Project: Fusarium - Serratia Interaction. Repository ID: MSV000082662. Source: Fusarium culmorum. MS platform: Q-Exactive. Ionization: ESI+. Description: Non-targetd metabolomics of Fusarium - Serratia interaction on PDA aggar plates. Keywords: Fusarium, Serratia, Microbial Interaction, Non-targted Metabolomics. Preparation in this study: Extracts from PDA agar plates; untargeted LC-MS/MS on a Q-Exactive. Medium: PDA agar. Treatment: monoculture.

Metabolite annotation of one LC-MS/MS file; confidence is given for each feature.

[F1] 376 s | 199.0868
199.0866:74 <C12H11N2O+ (precursor)>
181.0761:100 <C12H9N2+ (loss of H2O)>
158.0031:5
125.0028:11
106.9921:5
100.0758:5
Assignment: Ion C12H11N2O+, likely [M+H]+ of C12H10N2O; structure open.
Ranked candidates for C12H10N2O [M+H]+: OCc1nccc2c1[nH]c1ccccc12 (0.18) | 9H-pyrido[3,4-b]indol-3-ylmethanol, OCc1cc2c(cn1)[nH]c1ccccc12 (0.09) | other (0.73)

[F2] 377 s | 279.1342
237.1239:35 <C12H17N2O3+ (loss of C2H2O)>
219.1135:23 <C12H15N2O2+ (loss of C2H4O2)>
192.1021:25 <C11H14NO2+ (loss of C3H5NO2)>
191.1184:26 <C11H15N2O+ (loss of C3H4O3)>
175.1231:100 <C11H15N2+>
158.0969:15 <C11H12N+>
148.1122:75 <C10H14N+>
146.0965:35 <C10H12N+>
134.0965:31 <C9H12N+>
128.0705:21 <C6H10NO2+>
122.0602:42 <C7H8NO+>
94.0654:19 <C6H8N+>
86.0967:95 <C5H12N+>
82.0654:42 <C5H8N+>
Assignment: Best ion formula, uncertain: C14H19N2O4+.

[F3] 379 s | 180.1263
180.1260:23 <C6H19N3OP+ (precursor)>
153.0789:41
135.0682:100 <C4H12N2OP+ (loss of C2H7N)>
Assignment: [M+H]+ of C6H18N3OP: Hexamethylphosphoramide, CN(C)P(=O)(N(C)C)N(C)C. Class: Organic phosphoric acids and derivatives.
Ranked candidates for C6H18N3OP [M+H]+: Hexamethylphosphoramide, CN(C)P(=O)(N(C)C)N(C)C (0.94) | other (0.06)

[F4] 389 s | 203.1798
203.1797:100 <C15H23+ (precursor)>
175.1488:4 <C13H19+ (loss of C2H4)>
162.0074:7
161.1327:27 <C12H17+ (loss of C3H6)>
160.1250:6 <C12H16+•>
147.1169:23 <C11H15+ (loss of C4H8)>
145.1013:6 <C11H13+ (loss of C4H10)>
133.1012:35 <C10H13+ (loss of C5H10)>
121.1015:7 <C9H13+ (loss of C6H10)>
119.0856:39 <C9H11+ (loss of C6H12)>
109.1013:6 <C8H13+ (loss of C7H10)>
105.0697:7 <C8H9+ (loss of C7H14)>
95.0857:6 <C7H11+>
84.9599:7
Assignment: Ion formula C15H23+; adduct and structure open.

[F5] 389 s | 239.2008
221.1900:13 <C15H25O+ (loss of H2O)>
221.0919:6
207.0767:8
203.1797:65 <C15H23+ (loss of 2 H2O)>
161.1328:30 <C12H17+ (loss of C3H10O2)>
147.1171:10
135.1169:100 <C10H15+>
133.1013:29
123.1170:25 <C9H15+>
119.0857:26 <C9H11+>
109.1014:9 <C8H13+>
107.0857:18 <C8H11+>
95.0856:12 <C7H11+>
93.0701:6 <C7H9+>
Assignment: Ion formula C15H27O2+; adduct and structure open.

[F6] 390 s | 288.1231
288.1228:58 <C16H18NO4+ (precursor)>
163.0753:14 <C10H11O2+>
135.0804:7 <C9H11O+>
131.0493:34 <C9H7O+>
126.0551:5 <C6H8NO2+>
121.0649:100 <C8H9O+>
108.0444:5 <C6H6NO+>
103.0541:21 <C8H7+>
Assignment: Best ion formula, uncertain: C16H18NO4+.

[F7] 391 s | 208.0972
166.0864:28 <C9H12NO2+ (loss of C2H2O)>
162.0915:13 <C10H12NO+ (loss of CH2O2)>
143.9970:9
125.9864:4
120.0809:100 <C8H10N+ phenylalanine immonium>
84.9599:21
Assignment: Level 2: N-acetylphenylalanine | C11H13NO3 | [M+H]+ | CC(=O)NC(Cc1ccccc1)C(=O)O. Compound class: Organic acids and derivatives > Carboxylic acids and derivatives.

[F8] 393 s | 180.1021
180.1019:100 <C10H14NO2+ (precursor)>
153.0789:13 <C8H11NO2+•>
152.0706:7 <C8H10NO2+ (loss of C2H4)>
150.0913:20 <C9H12NO+ (loss of CH2O)>
135.0683:26 <C8H9NO+•>
134.0966:4 <C9H12N+ (loss of CH2O2)>
134.0604:2 <C8H8NO+ (loss of C2H6O)>
120.0809:4 <C8H10N+ (loss of C2H4O2)>
116.0018:11
108.0444:7 <C6H6NO+ (loss of C4H8O)>
105.0699:8 <C8H9+ (loss of C2H5NO2)>
101.0596:12 <C5H9O2+ (loss of C5H5N)>
97.9912:16
80.0497:32 <C5H6N+>
Assignment: Ion formula C10H14NO2+; adduct and structure open.

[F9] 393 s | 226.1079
226.1071:7 <C11H16NO4+ (precursor)>
208.0970:47 <C11H14NO3+ (loss of H2O)>
180.1020:100 <C10H14NO2+ (loss of CH2O2)>
162.0914:10 <C10H12NO+ (loss of CH2O2 + H2O)>
162.0076:35
150.0914:20 <C9H12NO+ (loss of C2H4O3)>
143.9970:14
122.0599:10 <C7H8NO+>
120.0808:11 <C8H10N+>
112.0396:7 <C5H6NO2+>
108.0444:32 <C6H6NO+>
101.0598:25 <C5H9O2+>
84.9599:26
80.0497:14 <C5H6N+>
Assignment: Ion C11H16NO4+, likely [M+H]+ of C11H15NO4; structure open.
Ranked candidates for C11H15NO4 [M+H]+: 5-[2-formyl-5-(hydroxymethyl)pyrrol-1-yl]pentanoic acid, O=Cc1ccc(CO)n1CCCCC(=O)O (in silico) (0.11) | other (0.89)

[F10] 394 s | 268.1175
268.1163:18 <C13H18NO5+ (precursor)>
250.1068:8 <C13H16NO4+ (loss of H2O)>
240.1234:16 <C12H18NO4+ (loss of CO)>
222.1125:50 <C12H16NO3+ (loss of CH2O2)>
204.1022:94 <C12H14NO2+ (loss of CH2O2 + H2O)>
194.1176:9 <C11H16NO2+ (loss of C2H2O3)>
192.1021:37 <C11H14NO2+ (loss of C2H4O3)>
180.1023:21 <C10H14NO2+ (loss of C3H4O3)>
176.1071:100 <C11H14NO+ (loss of C2H4O4)>
162.0915:15 <C10H12NO+>
158.0969:9 <C11H12N+>
135.1002:5
134.0965:21 <C9H12N+>
101.0597:9 <C5H9O2+>
Assignment: Ion formula C13H18NO5+; adduct and structure open.

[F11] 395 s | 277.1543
277.1543:52 <C15H21N2O3+ (precursor)>
249.1605:35 <C14H21N2O2+ (loss of CO)>
232.1337:6 <C14H18NO2+ (loss of CH3NO)>
221.0921:7
204.1387:35
175.0865:7
171.1127:11 <C8H15N2O2+>
157.0764:10
136.0759:100 <C8H10NO+>
120.0809:7
107.0493:19 <C7H7O+>
86.0967:41 <C5H12N+>
Assignment: Level 3: C15H20N2O3 | [M+H]+ | Cyclo(Tyr-Leu) or isomer | CC(C)CC1NC(=O)C(Cc2ccc(O)cc2)NC1=O. Class: Organic acids and derivatives > Carboxylic acids and derivatives.

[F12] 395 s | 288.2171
253.1801:100 <C15H25O3+ (loss of H2O + NH3)>
235.1695:20 <C15H23O2+ (loss of 2 H2O + NH3)>
217.1591:26 <C15H21O+ (loss of H9NO3)>
199.1483:15 <C15H19+ (loss of H11NO4)>
195.1378:7 <C12H19O2+ (loss of C3H11NO2)>
189.1638:12 <C14H21+ (loss of CH9NO4)>
175.1480:5 <C13H19+>
173.1325:10 <C13H17+>
159.1174:9 <C12H15+>
157.1016:5 <C12H13+>
133.1013:6 <C10H13+>
119.0856:10 <C9H11+>
107.0854:6 <C8H11+>
95.0855:5 <C7H11+>
Assignment: Ion C15H30NO4+, likely [M+NH4]+ of C15H26O4; structure open. Class: Prenol lipids.

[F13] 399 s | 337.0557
319.0450:29 <C15H11O8+ (loss of H2O)>
305.0876:5
305.0291:16 <C14H9O8+ (loss of CH4O)>
301.0337:24 <C15H9O7+ (loss of 2 H2O)>
291.0499:25 <C14H11O7+ (loss of CH2O2)>
287.0178:5
276.0280:5
275.0550:100 <C14H11O6+ (loss of CH2O3)>
261.0393:57 <C13H9O6+ (loss of C2H4O3)>
260.0316:63 <C13H8O6+•>
259.0240:45 <C13H7O6+ (loss of C2H6O3)>
245.0453:24 <C13H9O5+ (loss of C2H4O4)>
231.0290:48 <C12H7O5+>
175.0387:24 <C10H7O3+>
Assignment: Ion C15H13O9+, likely [M+H]+ of C15H12O9; structure open.

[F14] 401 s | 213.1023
213.1022:37 <C13H13N2O+ (precursor)>
195.0918:100 <C13H11N2+ (loss of H2O)>
185.0711:14 <C11H9N2O+ (loss of C2H4)>
Assignment: Ion C13H13N2O+, likely [M+H]+ of C13H12N2O; structure open.
Ranked candidates for C13H12N2O [M+H]+: Cordysinin C, CC(O)c1nccc2c1[nH]c1ccccc12 (0.14) | 2-(9H-beta-Carbolin-1-yl)ethanol, OCCc1nccc2c1[nH]c1ccccc12 (0.06) | 1-(1H-perimidin-2-yl)ethanol, CC(O)C1=Nc2cccc3cccc(c23)N1 (0.04) | 1-(9H-pyrido[3,4-b]indol-3-yl)ethanol, CC(O)c1cc2c(cn1)[nH]c1ccccc12 (0.03) | other (0.73)

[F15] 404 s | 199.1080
199.1080:12 <C9H15N2O3+ (precursor)>
181.0756:11
153.1024:100 <C8H13N2O+ (loss of CH2O2)>
125.0026:7
111.0554:9 <C5H7N2O+ (loss of C4H8O2)>
97.0398:19 <C4H5N2O+>
85.0398:29 <C3H5N2O+>
Assignment: Ion C9H15N2O3+, likely [M+H]+ of C9H14N2O3; structure open. Class: Carboxylic acids and derivatives.
Ranked candidates for C9H14N2O3 [M+H]+: 2-[(2-isocyanoacetyl)amino]-4-methylpentanoic acid, [C-]#[N+]CC(=O)NC(CC(C)C)C(=O)O (0.25) | 4-methyl-2-(2-oxo-1H-imidazol-3-yl)pentanoic acid, CC(C)CC(C(=O)O)n1cc[nH]c1=O (0.07) | other (0.68)

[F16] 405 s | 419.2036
419.1985:15 <C18H31N2O9+ (precursor)>
401.1899:18 <C18H29N2O8+ (loss of H2O)>
391.2074:33 <C17H31N2O8+ (loss of CO)>
383.1805:28 <C18H27N2O7+ (loss of 2 H2O)>
355.1877:14 <C17H27N2O6+ (loss of CH2O2 + H2O)>
299.1597:24 <C14H23N2O5+>
271.1653:100 <C13H23N2O4+>
257.1494:68 <C12H21N2O4+>
239.1400:19 <C12H19N2O3+>
229.1552:98 <C11H21N2O3+>
185.0928:15 <C8H13N2O3+>
142.1226:14 <C8H16NO+>
100.1122:15 <C6H14N+>
100.0758:16 <C5H10NO+>
Assignment: Ion formula C18H31N2O9+; adduct and structure open.

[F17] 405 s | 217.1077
217.1075:64 <C10H17O5+ (precursor)>
199.0963:10 <C10H15O4+ (loss of H2O)>
173.0810:89 <C8H13O4+ (loss of C2H4O)>
155.0703:100 <C8H11O3+ (loss of C2H6O2)>
129.0547:16 <C6H9O3+ (loss of C4H8O2)>
111.0441:57 <C6H7O2+>
101.0597:16 <C5H9O2+>
89.0599:11 <C4H9O2+>
83.0493:17 <C5H7O+>
Assignment: Ion formula C10H17O5+; adduct and structure open.

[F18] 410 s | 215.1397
215.1397:11 <C10H19N2O3+ (precursor)>
197.1286:100 <C10H17N2O2+ (loss of H2O)>
179.1181:17 <C10H15N2O+ (loss of 2 H2O)>
Assignment: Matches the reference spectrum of Dethiobiotin. Formula C10H18N2O3, ion [M+H]+, structure CC1NC(=O)NC1CCCCCC(=O)O. Compound class: Lipids and lipid-like molecules > Fatty Acyls.

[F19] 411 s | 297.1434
279.1340:11 <C14H19N2O4+ (loss of H2O)>
255.1337:18 <C12H19N2O4+ (loss of C2H2O)>
251.1388:15 <C13H19N2O3+ (loss of CH2O2)>
250.9387:32
239.1393:54 <C12H19N2O3+ (loss of C2H2O2)>
232.9283:55
214.9177:8
209.1285:13 <C11H17N2O2+ (loss of C3H4O3)>
204.9339:10
197.1288:30 <C10H17N2O2+>
192.1020:84 <C11H14NO2+>
176.9384:8
134.0966:100 <C9H12N+>
84.9598:12
Assignment: Ion C14H21N2O5+, likely [M+H]+ of C14H20N2O5; structure open. Class: Carboxylic acids and derivatives.
Ranked candidates for C14H20N2O5 [M+H]+: CC(=O)NC(CCCCn1cccc1C(=O)CO)C(=O)O (in silico) (0.11) | CC(=O)NC(CCCCn1c(C=O)ccc1CO)C(=O)O (in silico) (0.03) | other (0.86)

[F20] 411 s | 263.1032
217.0973:29 <C12H13N2O2+ (loss of CH2O2)>
166.0865:4 <C9H12NO2+ (loss of C4H3NO2)>
120.0810:100 <C8H10N+>
98.0239:19 <C4H4NO2+>
Assignment: Ion C13H15N2O4+, likely [M+H]+ of C13H14N2O4; structure open. Class: Carboxylic acids and derivatives.
Ranked candidates for C13H14N2O4 [M+H]+: NC(=O)C=CC(=O)NC(Cc1ccccc1)C(=O)O (in silico) (0.16) | other (0.84)

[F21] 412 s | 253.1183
253.1186:39 <C12H17N2O4+ (precursor)>
235.1080:100 <C12H15N2O3+ (loss of H2O)>
217.0973:9 <C12H13N2O2+ (loss of 2 H2O)>
207.1129:11 <C11H15N2O2+ (loss of CH2O2)>
161.1075:5 <C10H13N2+ (loss of C2H4O4)>
147.0919:5 <C9H11N2+>
128.1070:5 <C7H14NO+>
Assignment: Ion C12H17N2O4+, likely [M+H]+ of C12H16N2O4; structure open.
Ranked candidates for C12H16N2O4 [M+H]+: 3-ethyl-2,5-pyrazinedipropanoic acid, CCc1nc(CCC(=O)O)cnc1CCC(=O)O (0.17) | Cc1nc(CCC(=O)O)c(C)nc1CCC(=O)O (0.13) | OCC1Cc2nc3c(nc2CO1)C(CO)OCC3 (0.05) | other (0.65)

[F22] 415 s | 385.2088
254.1151:17
197.0922:100 <C9H13N2O3+>
189.1232:29 <C8H17N2O3+>
155.0817:9 <C7H11N2O2+>
143.1182:18 <C7H15N2O+>
132.1021:35 <C6H14NO2+>
127.0868:22 <C6H11N2O+>
86.0966:53 <C5H12N+>
Assignment: Ion C17H29N4O6+, likely [M+H]+ of C17H28N4O6; structure open.

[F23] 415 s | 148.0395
148.0394:100 <C8H6NO2+ (precursor)>
130.0292:5
128.8329:2
120.9654:2
120.0445:38 <C7H6NO+ (loss of CO)>
97.0079:2
92.0494:11 <C6H6N+ (loss of C2O2)>
88.9796:2
88.9528:16
Assignment: Ion C8H6NO2+, likely [M+H]+ of C8H5NO2; structure open.
Ranked candidates for C8H5NO2 [M+H]+: Isatin, O=C1C(O)=Nc2ccccc21 (0.38) | other (0.62)

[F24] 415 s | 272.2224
272.2221:25 <C15H30NO3+ (precursor)>
237.1852:72 <C15H25O2+ (loss of H2O + NH3)>
219.1747:100 <C15H23O+ (loss of 2 H2O + NH3)>
201.1637:54 <C15H21+ (loss of H9NO3)>
191.1794:10 <C14H23+ (loss of CH7NO3)>
177.1637:15 <C13H21+ (loss of C2H9NO3)>
175.1485:31 <C13H19+ (loss of C2H11NO3)>
159.1169:18 <C12H15+>
145.1012:17 <C11H13+>
121.1014:9 <C9H13+>
119.0855:9 <C9H11+>
109.1014:14 <C8H13+>
107.0856:9 <C8H11+>
95.0856:15 <C7H11+>
Assignment: Ion C15H30NO3+, likely [M+NH4]+ of C15H26O3; structure open.

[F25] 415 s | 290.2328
262.1433:16
237.1851:92 <C15H25O2+ (loss of 2 H2O + NH3)>
219.1747:100 <C15H23O+ (loss of H9NO3)>
201.1636:33 <C15H21+ (loss of H11NO4)>
191.1794:16 <C14H23+ (loss of CH9NO4)>
180.1022:20
159.1174:17 <C12H15+>
151.1119:94 <C10H15O+>
147.1168:16 <C11H15+>
145.1012:34 <C11H13+>
127.1118:30 <C8H15O+>
119.0857:16 <C9H11+>
109.1012:17 <C8H13+>
107.0855:21 <C8H11+>
Assignment: Ion C15H32NO4+, likely [M+NH4]+ of C15H28O4; structure open.

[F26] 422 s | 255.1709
255.1708:79 <C13H23N2O3+ (precursor)>
237.1829:4
237.1604:24 <C13H21N2O2+ (loss of H2O)>
227.1757:6 <C12H23N2O2+ (loss of CO)>
219.1749:7
209.1658:12 <C12H21N2O+ (loss of CH2O2)>
166.1230:13 <C10H16NO+ (loss of C3H7NO2)>
151.1120:9 <C10H15O+>
140.1071:6 <C8H14NO+>
130.1228:100 <C7H16NO+>
97.0650:8 <C6H9O+>
Assignment: Ion C13H23N2O3+, likely [M+H]+ of C13H22N2O3; structure open. Class: Carboxylic acids and derivatives.

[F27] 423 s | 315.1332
283.1076:100 <C16H15N2O3+ (loss of CH4O)>
265.0974:7 <C16H13N2O2+ (loss of CH6O2)>
247.0869:7 <C16H11N2O+ (loss of CH8O3)>
239.0817:16 <C14H11N2O2+ (loss of C3H8O2)>
235.0868:19 <C15H11N2O+ (loss of C2H8O3)>
211.0867:11 <C13H11N2O+>
Assignment: Ion C17H19N2O4+, likely [M+H]+ of C17H18N2O4; structure open. Class: Harmala alkaloids.
Ranked candidates for C17H18N2O4 [M+H]+: COC(CC(=O)c1nccc2c1[nH]c1ccccc12)C(O)CO (in silico) (0.18) | other (0.82)

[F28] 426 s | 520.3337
503.3075:7 <C22H47O12+ (loss of NH3)>
495.7741:5
177.1124:23 <C8H17O4+ from *CCOCCOCCOCCO>
133.0861:68 <C6H13O3+ from *CCOCCOCCO>
89.0599:100 <C4H9O2+ from *CCOCCO>
87.0443:14 <C4H7O2+>
Assignment: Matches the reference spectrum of undecaethylene glycol. Formula C22H46O12, ion [M+NH4]+, structure OCCOCCOCCOCCOCCOCCOCCOCCOCCOCCOCCO. Class: Organooxygen compounds.

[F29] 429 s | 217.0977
217.0977:8 <C12H13N2O2+ (precursor)>
199.0870:5 <C12H11N2O+ (loss of H2O)>
175.0869:69 <C10H11N2O+ (loss of C2H2O)>
171.0920:8 <C11H11N2+ (loss of CH2O2)>
158.0603:33 <C10H8NO+ (loss of C2H5NO)>
157.0764:41 <C10H9N2+ (loss of C2H4O2)>
130.0652:25 <C9H8N+ (loss of C3H5NO2)>
118.0652:47 <C8H8N+ (loss of C4H5NO2)>
100.0394:100 <C4H6NO2+>
Assignment: Ion formula C12H13N2O2+; adduct and structure open. Class: Indoles and derivatives.

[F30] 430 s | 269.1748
251.1643:51 <C15H23O3+ (loss of H2O)>
233.1539:100 <C15H21O2+ (loss of 2 H2O)>
215.1436:83 <C15H19O+ (loss of 3 H2O)>
191.1434:25 <C13H19O+ (loss of C2H6O3)>
187.1483:73 <C14H19+ (loss of CH6O4)>
173.1328:58 <C13H17+ (loss of C2H8O4)>
159.1171:23 <C12H15+>
145.1014:64 <C11H13+>
131.0857:32 <C10H11+>
119.0856:22 <C9H11+>
107.0856:24 <C8H11+>
105.0701:30 <C8H9+>
95.0858:29 <C7H11+>
81.0701:24 <C6H9+>
Assignment: Ion formula C15H25O4+; adduct and structure open.

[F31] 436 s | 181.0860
181.0860:100 <C10H13O3+ (precursor)>
163.0755:12 <C10H11O2+ (loss of H2O)>
140.0679:4
137.0597:87 <C8H9O2+ (loss of C2H4O)>
135.0805:25 <C9H11O+ (loss of CH2O2)>
109.0648:61 <C7H9O+ (loss of C3H4O2)>
107.0856:42 <C8H11+ (loss of C2H2O3)>
105.0700:4 <C8H9+ (loss of C2H4O3)>
99.0441:10 <C5H7O2+ (loss of C5H6O)>
95.0493:5 <C6H7O+ (loss of C4H6O2)>
93.0699:8 <C7H9+ (loss of C3H4O3)>
91.0543:19 <C7H7+ (loss of C3H6O3)>
81.0701:13 <C6H9+>
79.0545:9 <C6H7+>
Assignment: Ion formula C10H13O3+; adduct and structure open.

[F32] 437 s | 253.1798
253.1792:54 <C15H25O3+ (precursor)>
235.1693:100 <C15H23O2+ (loss of H2O)>
217.1589:72 <C15H21O+ (loss of 2 H2O)>
199.1481:83 <C15H19+ (loss of 3 H2O)>
191.1430:70 <C13H19O+ (loss of C2H6O2)>
189.1638:65 <C14H21+ (loss of CH2O2 + H2O)>
177.1274:69 <C12H17O+ (loss of C3H8O2)>
173.1326:44 <C13H17+ (loss of C2H8O3)>
161.1326:45 <C12H17+ (loss of C3H8O3)>
159.1170:40 <C12H15+ (loss of C3H10O3)>
133.1012:49 <C10H13+>
119.0855:53 <C9H11+>
105.0699:45 <C8H9+>
95.0855:36 <C7H11+>
Assignment: Ion formula C15H25O3+; adduct and structure open.

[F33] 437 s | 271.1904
253.1799:55 <C15H25O3+ (loss of H2O)>
235.1694:100 <C15H23O2+ (loss of 2 H2O)>
217.1589:83 <C15H21O+ (loss of 3 H2O)>
199.1483:66 <C15H19+ (loss of H8O4)>
191.1430:64 <C13H19O+ (loss of C2H8O3)>
189.1639:64 <C14H21+ (loss of CH6O4)>
177.1275:49 <C12H17O+ (loss of C3H10O3)>
173.1327:40 <C13H17+ (loss of C2H10O4)>
161.1326:45 <C12H17+>
159.1170:37 <C12H15+>
147.1169:38 <C11H15+>
133.1012:44 <C10H13+>
119.0855:47 <C9H11+>
105.0700:36 <C8H9+>
Assignment: Ion formula C15H27O4+; adduct and structure open.
